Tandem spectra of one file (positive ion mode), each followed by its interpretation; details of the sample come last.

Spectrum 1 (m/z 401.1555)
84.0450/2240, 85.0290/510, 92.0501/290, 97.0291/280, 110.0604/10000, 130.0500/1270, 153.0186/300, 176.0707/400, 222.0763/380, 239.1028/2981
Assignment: C17H25N2O9+; most likely C17H24N2O9 as [M+H]+. No structure assigned. Confidence 0.98. Collision energy 27.5.
Peaks: 84.0450: C4H6NO+; 85.0290: C4H5O2+; 110.0604: C6H8NO+; 130.0500: C5H8NO3+; 176.0707: C10H10NO2+; 239.1028: C11H15N2O4+ (C6H10O5 lost)
Candidates for C17H24N2O9 [M+H]+, with the chance of each: NC(CCC(=O)Nc1ccccc1OC1OC(CO)C(O)C(O)C1O)C(=O)O (in silico) 0.12; NC(CCC(=O)Nc1ccc(OC2OC(CO)C(O)C(O)C2O)cc1)C(=O)O (in silico) 0.03; not listed 0.85

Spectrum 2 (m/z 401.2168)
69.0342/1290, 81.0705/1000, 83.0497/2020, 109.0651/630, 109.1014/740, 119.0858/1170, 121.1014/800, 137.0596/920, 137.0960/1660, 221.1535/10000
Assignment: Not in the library, but it fragments like icariside B5 (CC1=CC(=O)CC(C)(C)C1(O)CCC(C)OC1OC(CO)C(O)C(O)C1O) offset by +12.0000 = +C. Formula C20H32O8, [M+H]+. Treat the relationship as a lead only. Collision energy 27.5.
Peaks: 69.0342: C4H5O+; 81.0705: C6H9+; 83.0497: C5H7O+; 109.0651: C7H9O+; 109.1014: C8H13+; 119.0858: C9H11+; 121.1014: C9H13+; 137.0960: C9H13O+; 221.1535: C14H21O2+ (C6H12O6 lost)

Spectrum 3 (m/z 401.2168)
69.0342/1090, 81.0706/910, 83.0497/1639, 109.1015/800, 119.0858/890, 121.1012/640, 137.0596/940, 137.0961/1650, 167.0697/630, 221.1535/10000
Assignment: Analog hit: icariside B5 | CC1=CC(=O)CC(C)(C)C1(O)CCC(C)OC1OC(CO)C(O)C(O)C1O | [M+H]+ | delta +12.0000 | +C. That gives C20H32O8 ([M+H]+). Treat the relationship as a lead only. Collision energy 27.5.
Peaks: 69.0342: C4H5O+; 81.0706: C6H9+; 83.0497: C5H7O+; 109.1015: C8H13+; 119.0858: C9H11+; 121.1012: C9H13+; 137.0961: C9H13O+; 221.1535: C14H21O2+ (C6H12O6 lost)

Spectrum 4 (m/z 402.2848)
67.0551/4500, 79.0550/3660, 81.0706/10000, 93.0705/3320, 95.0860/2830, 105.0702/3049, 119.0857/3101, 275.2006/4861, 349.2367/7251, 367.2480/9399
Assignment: C21H40NO6+; most likely C21H36O6 as [M+NH4]+. No structure assigned. Confidence 0.97. Collision energy 27.5.
Peaks: 67.0551: C5H7+; 79.0550: C6H7+; 81.0706: C6H9+; 93.0705: C7H9+; 95.0860: C7H11+; 105.0702: C8H9+; 119.0857: C9H11+; 275.2006: C18H27O2+ (C3H13NO4 lost); 349.2367: C21H33O4+ (2 H2O + NH3 lost); 367.2480: C21H35O5+ (H2O + NH3 lost)

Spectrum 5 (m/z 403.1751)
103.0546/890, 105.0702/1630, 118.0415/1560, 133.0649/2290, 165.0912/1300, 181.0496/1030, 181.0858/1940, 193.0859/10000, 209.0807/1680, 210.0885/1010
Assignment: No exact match. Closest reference: 2-(4-Allyl-2,6-dimethoxyphenoxy)-1-(3,4,5-trimethoxyphenyl)-1-propanol, C=CCc1cc(OC)c(OC(C)C(O)c2cc(OC)c(OC)c(OC)c2)c(OC)c1 ([M+H-H2O]+ 401.1959), shifted by +1.9793 (+O -CH2). That gives C22H27O7+. Treat the relationship as a lead only. Collision energy 27.5.
Peaks: 103.0546: C8H7+; 105.0702: C8H9+; 118.0415: C8H6O+•; 133.0649: C9H9O+; 165.0912: C10H13O2+; 193.0859: C11H13O3+; 209.0807: C11H13O4+ (C11H14O3 lost); 210.0885: C11H14O4+•

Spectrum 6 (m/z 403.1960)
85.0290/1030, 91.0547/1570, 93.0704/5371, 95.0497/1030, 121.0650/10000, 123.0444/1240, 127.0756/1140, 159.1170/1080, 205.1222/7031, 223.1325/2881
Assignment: C19H31O9+; most likely C19H30O9 as [M+H]+. No structure assigned. Confidence 0.80. Collision energy 27.5.
Peaks: 85.0290: C4H5O2+; 91.0547: C7H7+; 93.0704: C7H9+; 95.0497: C6H7O+; 121.0650: C8H9O+; 123.0444: C7H7O2+; 127.0756: C7H11O2+; 159.1170: C12H15+; 205.1222: C13H17O2+ (C6H14O7 lost); 223.1325: C13H19O3+ (C6H12O6 lost)

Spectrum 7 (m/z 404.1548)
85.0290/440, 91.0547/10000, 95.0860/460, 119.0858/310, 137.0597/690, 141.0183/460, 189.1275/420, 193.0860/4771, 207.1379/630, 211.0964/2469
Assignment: C17H26NO10+; most likely C17H22O10 as [M+NH4]+. No structure assigned. Confidence 0.98. Collision energy 27.5.
Peaks: 85.0290: C4H5O2+; 91.0547: C7H7+; 95.0860: C7H11+; 137.0597: C8H9O2+; 141.0183: C6H5O4+; 189.1275: C13H17O+; 193.0860: C11H13O3+; 207.1379: C13H19O2+ (C4H7NO8 lost); 211.0964: C11H15O4+ (C6H11NO6 lost)

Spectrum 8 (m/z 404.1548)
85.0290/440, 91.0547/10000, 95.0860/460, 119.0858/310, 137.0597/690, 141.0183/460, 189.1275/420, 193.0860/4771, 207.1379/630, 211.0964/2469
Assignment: C17H26NO10+; most likely C17H22O10 as [M+NH4]+. No structure assigned. Confidence 0.97. Collision energy 27.5.
Peaks: 85.0290: C4H5O2+; 91.0547: C7H7+; 95.0860: C7H11+; 137.0597: C8H9O2+; 141.0183: C6H5O4+; 189.1275: C13H17O+; 193.0860: C11H13O3+; 207.1379: C13H19O2+ (C4H7NO8 lost); 211.0964: C11H15O4+ (C6H11NO6 lost)
Candidates for C17H22O10 [M+NH4]+, with the chance of each: O=C(Cc1ccccc1)OCC(CO)OC1OC(C(=O)O)C(O)C(O)C1O (in silico) 0.07; O=C(Cc1ccccc1)OCC(O)COC1OC(C(=O)O)C(O)C(O)C1O (in silico) 0.04; not listed 0.89

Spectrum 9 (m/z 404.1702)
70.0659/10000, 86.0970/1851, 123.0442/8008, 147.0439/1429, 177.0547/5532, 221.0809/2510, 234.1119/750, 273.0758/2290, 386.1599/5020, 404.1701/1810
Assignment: C21H26NO7+; most likely C21H25NO7 as [M+H]+. No structure assigned. Confidence 0.95. Collision energy 27.5.
Peaks: 70.0659: C4H8N+; 86.0970: C5H12N+; 123.0442: C7H7O2+; 147.0439: C9H7O2+; 177.0547: C10H9O3+; 221.0809: C12H13O4+ (C9H13NO3 lost); 234.1119: C13H16NO3+ (C8H10O4 lost); 273.0758: C15H13O5+ (C6H13NO2 lost); 386.1599: C21H24NO6+ (H2O lost); 404.1701: C21H26NO7+ (precursor)

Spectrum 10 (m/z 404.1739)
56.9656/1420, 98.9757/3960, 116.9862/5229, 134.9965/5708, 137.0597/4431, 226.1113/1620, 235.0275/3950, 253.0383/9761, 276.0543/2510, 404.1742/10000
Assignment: No confident match or formula. Collision energy 27.5.

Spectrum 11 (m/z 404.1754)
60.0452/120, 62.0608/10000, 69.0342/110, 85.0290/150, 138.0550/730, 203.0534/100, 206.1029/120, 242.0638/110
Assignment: No annotation. Collision energy 27.5.

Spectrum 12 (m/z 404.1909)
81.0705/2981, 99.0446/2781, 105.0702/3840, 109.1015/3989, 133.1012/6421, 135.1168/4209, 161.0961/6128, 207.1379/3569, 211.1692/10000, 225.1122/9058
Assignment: C18H30NO9+; most likely C18H26O9 as [M+NH4]+. No structure assigned. Confidence 0.92. Collision energy 27.5.
Peaks: 81.0705: C6H9+; 99.0446: C5H7O2+; 105.0702: C8H9+; 109.1015: C8H13+; 133.1012: C10H13+; 135.1168: C10H15+; 161.0961: C11H13O+; 207.1379: C13H19O2+ (C5H11NO7 lost); 211.1692: C13H23O2+ (C5H7NO7 lost); 225.1122: C12H17O4+ (C6H13NO5 lost)

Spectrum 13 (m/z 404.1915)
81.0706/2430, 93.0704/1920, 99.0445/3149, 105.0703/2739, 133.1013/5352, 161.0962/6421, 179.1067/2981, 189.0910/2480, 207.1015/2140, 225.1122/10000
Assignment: C18H30NO9+; most likely C18H26O9 as [M+NH4]+. No structure assigned. Confidence 0.99. Collision energy 27.5.
Peaks: 81.0706: C6H9+; 93.0704: C7H9+; 99.0445: C5H7O2+; 105.0703: C8H9+; 133.1013: C10H13+; 161.0962: C11H13O+; 179.1067: C11H15O2+; 189.0910: C12H13O2+; 207.1015: C12H15O3+ (C6H15NO6 lost); 225.1122: C12H17O4+ (C6H13NO5 lost)

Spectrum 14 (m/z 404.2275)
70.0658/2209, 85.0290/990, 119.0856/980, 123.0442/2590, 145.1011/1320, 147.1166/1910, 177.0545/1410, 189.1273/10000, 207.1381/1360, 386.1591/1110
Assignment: Composition C19H34NO8+; not identified further. Confidence 0.92. Collision energy 27.5.
Peaks: 85.0290: C4H5O2+; 119.0856: C9H11+; 123.0442: C7H7O2+; 145.1011: C11H13+; 147.1166: C11H15+; 177.0545: C10H9O3+; 189.1273: C13H17O+; 207.1381: C13H19O2+ (C6H15NO6 lost)

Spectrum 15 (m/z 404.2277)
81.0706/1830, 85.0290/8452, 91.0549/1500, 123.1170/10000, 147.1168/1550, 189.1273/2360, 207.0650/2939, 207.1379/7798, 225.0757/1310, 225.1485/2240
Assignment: C19H34NO8+; most likely C19H30O8 as [M+NH4]+. No structure assigned. Confidence 0.96. Collision energy 27.5.
Peaks: 81.0706: C6H9+; 85.0290: C4H5O2+; 91.0549: C7H7+; 123.1170: C9H15+; 147.1168: C11H15+; 189.1273: C13H17O+; 207.0650: C11H11O4+ (C8H23NO4 lost); 207.1379: C13H19O2+ (C6H15NO6 lost); 225.1485: C13H21O3+ (C6H13NO5 lost)
Candidates for C19H30O8 [M+NH4]+, with the chance of each: CC(=O)C=C(O)C1=C(C)CC(OC2OC(CO)C(O)C(O)C2O)CC1(C)C 0.19; not listed 0.81

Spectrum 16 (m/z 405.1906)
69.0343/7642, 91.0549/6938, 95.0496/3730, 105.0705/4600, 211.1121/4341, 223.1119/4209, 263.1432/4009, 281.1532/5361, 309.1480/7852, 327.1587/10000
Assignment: C22H29O7+; most likely C22H28O7 as [M+H]+. No structure assigned. Confidence 0.91. Collision energy 27.5.
Peaks: 69.0343: C4H5O+; 91.0549: C7H7+; 95.0496: C6H7O+; 105.0705: C8H9+; 211.1121: C15H15O+ (C7H14O6 lost); 223.1119: C16H15O+ (C6H14O6 lost); 263.1432: C19H19O+ (C3H10O6 lost); 281.1532: C19H21O2+ (C3H8O5 lost); 309.1480: C20H21O3+ (C2H8O4 lost); 327.1587: C20H23O4+ (C2H6O3 lost)

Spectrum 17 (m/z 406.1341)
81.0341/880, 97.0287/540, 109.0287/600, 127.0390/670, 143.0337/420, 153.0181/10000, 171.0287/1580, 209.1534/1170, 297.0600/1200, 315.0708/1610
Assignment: C16H24NO11+; most likely C16H20O11 as [M+NH4]+. No structure assigned. Confidence 0.98. Collision energy 27.5.
Peaks: 81.0341: C5H5O+; 97.0287: C5H5O2+; 109.0287: C6H5O2+; 127.0390: C6H7O3+; 143.0337: C6H7O4+; 153.0181: C7H5O4+; 171.0287: C7H7O5+; 209.1534: C13H21O2+ (C3H3NO9 lost); 297.0600: C13H13O8+ (C3H11NO3 lost); 315.0708: C13H15O9+ (C3H9NO2 lost)

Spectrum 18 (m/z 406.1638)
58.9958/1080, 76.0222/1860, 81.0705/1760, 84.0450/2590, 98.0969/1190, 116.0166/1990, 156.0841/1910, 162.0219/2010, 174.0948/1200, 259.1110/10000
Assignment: C16H28N3O7S+; most likely C16H27N3O7S as [M+H]+. No structure assigned. Confidence 0.93. Collision energy 27.5.
Peaks: 58.9958: C2H3S+; 76.0222: C2H6NS+; 81.0705: C6H9+; 84.0450: C4H6NO+; 98.0969: C6H12N+; 116.0166: C4H6NOS+; 156.0841: C8H14NS+; 162.0219: C5H8NO3S+; 174.0948: C8H16NOS+; 259.1110: C11H19N2O3S+ (C5H9NO4 lost)
Candidates for C16H27N3O7S [M+H]+, with the chance of each: CCCC(CC=O)SCC(NC(=O)CCC(N)C(=O)O)C(=O)NCC(=O)O 0.30; not listed 0.70

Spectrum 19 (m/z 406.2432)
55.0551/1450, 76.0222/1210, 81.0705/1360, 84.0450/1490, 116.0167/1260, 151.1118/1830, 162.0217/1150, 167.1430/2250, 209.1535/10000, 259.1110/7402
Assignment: C19H36NO8+; most likely C19H32O8 as [M+NH4]+. No structure assigned. Confidence 0.97. Collision energy 27.5.
Peaks: 55.0551: C4H7+; 81.0705: C6H9+; 151.1118: C10H15O+; 167.1430: C11H19O+; 209.1535: C13H21O2+ (C6H15NO6 lost)

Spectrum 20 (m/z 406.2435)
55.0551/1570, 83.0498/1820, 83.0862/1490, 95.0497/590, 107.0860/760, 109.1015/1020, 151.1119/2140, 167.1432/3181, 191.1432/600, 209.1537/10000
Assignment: C19H36NO8+; most likely C19H32O8 as [M+NH4]+. No structure assigned. Confidence 0.99. Collision energy 27.5.
Peaks: 55.0551: C4H7+; 83.0498: C5H7O+; 83.0862: C6H11+; 95.0497: C6H7O+; 107.0860: C8H11+; 109.1015: C8H13+; 151.1119: C10H15O+; 167.1432: C11H19O+; 191.1432: C13H19O+; 209.1537: C13H21O2+ (C6H15NO6 lost)

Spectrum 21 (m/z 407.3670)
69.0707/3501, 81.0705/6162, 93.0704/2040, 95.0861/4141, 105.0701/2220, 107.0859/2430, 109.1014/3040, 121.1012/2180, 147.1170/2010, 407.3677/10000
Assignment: Composition C30H47+; not identified further. Confidence 0.97. Collision energy 27.5.
Peaks: 69.0707: C5H9+; 81.0705: C6H9+; 93.0704: C7H9+; 95.0861: C7H11+; 105.0701: C8H9+; 107.0859: C8H11+; 109.1014: C8H13+; 121.1012: C9H13+; 147.1170: C11H15+; 407.3677: C30H47+ (precursor)

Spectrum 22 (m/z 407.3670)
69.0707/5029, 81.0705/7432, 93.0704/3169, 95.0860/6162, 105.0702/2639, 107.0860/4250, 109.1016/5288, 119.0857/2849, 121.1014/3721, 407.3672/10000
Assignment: Composition C30H47+; not identified further. Confidence 0.97. Collision energy 27.5.
Peaks: 69.0707: C5H9+; 81.0705: C6H9+; 93.0704: C7H9+; 95.0860: C7H11+; 105.0702: C8H9+; 107.0860: C8H11+; 109.1016: C8H13+; 119.0857: C9H11+; 121.1014: C9H13+; 407.3672: C30H47+ (precursor)

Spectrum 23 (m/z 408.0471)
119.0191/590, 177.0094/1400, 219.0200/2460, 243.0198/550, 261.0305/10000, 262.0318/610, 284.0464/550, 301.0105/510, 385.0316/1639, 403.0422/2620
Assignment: Unassigned. Collision energy 27.5.

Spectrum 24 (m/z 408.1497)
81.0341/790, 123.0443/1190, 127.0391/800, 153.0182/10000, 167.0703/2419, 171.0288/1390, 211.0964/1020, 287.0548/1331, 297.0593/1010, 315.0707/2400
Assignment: C16H26NO11+; most likely C16H22O11 as [M+NH4]+. No structure assigned. Confidence 0.95. Collision energy 27.5.
Peaks: 81.0341: C5H5O+; 123.0443: C7H7O2+; 127.0391: C6H7O3+; 153.0182: C7H5O4+; 167.0703: C9H11O3+; 171.0288: C7H7O5+; 211.0964: C11H15O4+ (C5H11NO7 lost); 315.0707: C13H15O9+ (C3H11NO2 lost)
Candidates for C16H22O11 [M+NH4]+, with the chance of each: CC(O)COC1OC(COC(=O)c2cc(O)c(O)c(O)c2)C(O)C(O)C1O 0.49; CC(CO)OC1OC(COC(=O)c2cc(O)c(O)c(O)c2)C(O)C(O)C1O (in silico) 0.07; not listed 0.44

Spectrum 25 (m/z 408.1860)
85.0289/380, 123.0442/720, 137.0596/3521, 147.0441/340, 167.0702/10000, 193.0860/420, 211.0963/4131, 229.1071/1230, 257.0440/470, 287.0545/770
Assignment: C17H30NO10+; most likely C17H26O10 as [M+NH4]+. No structure assigned. Confidence 0.94. Collision energy 27.5.
Peaks: 123.0442: C7H7O2+; 137.0596: C8H9O2+; 167.0702: C9H11O3+; 193.0860: C11H13O3+; 211.0963: C11H15O4+ (C6H15NO6 lost); 229.1071: C11H17O5+ (C6H13NO5 lost)
Candidates for C17H26O10 [M+NH4]+, with the chance of each: COc1cc(CC(O)CO)cc(OC)c1OC1OC(CO)C(O)C(O)C1O 0.52; Todatriol glucoside, COc1cc(CC(O)COC2OC(CO)C(O)C(O)C2O)cc(O)c1OC 0.10; COc1cc(CC(O)COC2OC(CO)C(O)C(O)C2O)cc(OC)c1O 0.06; not listed 0.32

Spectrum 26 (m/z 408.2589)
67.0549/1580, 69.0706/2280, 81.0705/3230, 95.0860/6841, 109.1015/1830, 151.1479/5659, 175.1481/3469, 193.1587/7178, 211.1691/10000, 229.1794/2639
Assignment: Level 3: related to the [M+NH4]+ ion of 2-[2-[(Z)-pent-2-enyl]-3-[3,4,5-trihydroxy-6-(hydroxymethyl)oxan-2-yl]oxycyclopentyl]acetic acid, CCC=CCC1C(CC(=O)O)CCC1OC1OC(CO)C(O)C(O)C1O, with +CH4 (+16.0313 Da). So [M+NH4]+ of C19H34O8. The formula is firmer than the structure. Collision energy 27.5.
Peaks: 67.0549: C5H7+; 69.0706: C5H9+; 81.0705: C6H9+; 95.0860: C7H11+; 109.1015: C8H13+; 151.1479: C11H19+; 175.1481: C13H19+; 193.1587: C13H21O+; 211.1691: C13H23O2+ (C6H15NO6 lost); 229.1794: C13H25O3+ (C6H13NO5 lost)

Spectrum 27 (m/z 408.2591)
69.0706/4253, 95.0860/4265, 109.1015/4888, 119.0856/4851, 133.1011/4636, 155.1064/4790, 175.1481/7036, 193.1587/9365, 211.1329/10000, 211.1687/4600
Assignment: C19H38NO8+; most likely C19H34O8 as [M+NH4]+. No structure assigned. Confidence 0.93. Collision energy 27.5.
Peaks: 69.0706: C5H9+; 95.0860: C7H11+; 109.1015: C8H13+; 119.0856: C9H11+; 133.1011: C10H13+; 155.1064: C9H15O2+; 175.1481: C13H19+; 193.1587: C13H21O+; 211.1329: C12H19O3+ (C7H19NO5 lost); 211.1687: C13H23O2+ (C6H15NO6 lost)

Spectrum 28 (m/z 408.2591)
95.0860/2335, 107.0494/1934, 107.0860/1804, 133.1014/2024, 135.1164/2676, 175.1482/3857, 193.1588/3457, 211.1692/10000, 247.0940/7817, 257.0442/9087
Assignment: C19H38NO8+; most likely C19H34O8 as [M+NH4]+. No structure assigned. Confidence 0.92. Collision energy 27.5.
Peaks: 95.0860: C7H11+; 107.0494: C7H7O+; 107.0860: C8H11+; 133.1014: C10H13+; 135.1164: C10H15+; 175.1482: C13H19+; 193.1588: C13H21O+; 211.1692: C13H23O2+ (C6H15NO6 lost)

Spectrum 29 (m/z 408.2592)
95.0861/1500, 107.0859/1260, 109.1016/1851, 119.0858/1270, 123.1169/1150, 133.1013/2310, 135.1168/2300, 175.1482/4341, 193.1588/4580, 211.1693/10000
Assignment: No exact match. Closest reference: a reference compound, CC(=O)CCC1=C(C)C(OC2OC(CO)C(O)C(O)C2O)C(O)CC1(C)C ([M+NH4]+ 406.2435), shifted by +2.0157 (+H2). Formula C19H34O8, [M+NH4]+. The scaffold is a hypothesis. Collision energy 27.5.
Peaks: 95.0861: C7H11+; 107.0859: C8H11+; 109.1016: C8H13+; 119.0858: C9H11+; 123.1169: C9H15+; 133.1013: C10H13+; 135.1168: C10H15+; 175.1482: C13H19+; 193.1588: C13H21O+; 211.1693: C13H23O2+ (C6H15NO6 lost)

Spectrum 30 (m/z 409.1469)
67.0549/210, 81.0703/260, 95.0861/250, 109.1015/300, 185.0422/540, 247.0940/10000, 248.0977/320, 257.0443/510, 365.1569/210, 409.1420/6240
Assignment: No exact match. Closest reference: 3-[4-methoxy-2-[(2S,3R,4S,5S,6R)-3,4,5-trihydroxy-6-(hydroxymethyl)oxan-2-yl]oxyphenyl]propanoic acid, COc1ccc(CCC(=O)O)c(OC2OC(CO)C(O)C(O)C2O)c1 ([M+Na]+ 381.1156), shifted by +28.0313 (+C2H4). Ion C18H26NaO9+, neutral C18H26O9. The scaffold is a hypothesis. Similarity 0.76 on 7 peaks. Collision energy 27.5.
Peaks: 67.0549: C5H7+; 81.0703: C6H9+; 95.0861: C7H11+; 109.1015: C8H13+; 185.0422: C6H10NaO5+; 247.0940: C12H16NaO4+ (C6H10O5 lost)

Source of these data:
Study organism: Vernicia fordii
Instrument: Q Exactive
Project: Reference metabolome of Vernicia fordii, several tissues, redundant spectra removed
